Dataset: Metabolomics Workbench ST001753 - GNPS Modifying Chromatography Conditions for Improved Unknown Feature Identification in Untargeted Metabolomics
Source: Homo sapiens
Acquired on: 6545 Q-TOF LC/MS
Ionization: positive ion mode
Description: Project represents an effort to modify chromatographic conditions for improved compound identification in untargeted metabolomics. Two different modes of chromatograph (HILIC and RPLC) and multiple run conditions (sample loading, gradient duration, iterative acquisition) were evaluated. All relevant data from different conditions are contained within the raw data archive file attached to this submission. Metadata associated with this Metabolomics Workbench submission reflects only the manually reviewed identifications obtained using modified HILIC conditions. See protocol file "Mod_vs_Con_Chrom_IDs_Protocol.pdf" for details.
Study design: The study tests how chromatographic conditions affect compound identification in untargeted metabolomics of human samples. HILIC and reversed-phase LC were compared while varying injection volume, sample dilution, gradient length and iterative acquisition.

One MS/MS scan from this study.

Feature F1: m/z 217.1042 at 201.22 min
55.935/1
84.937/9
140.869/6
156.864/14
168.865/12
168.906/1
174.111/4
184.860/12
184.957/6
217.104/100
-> No confident match or formula.
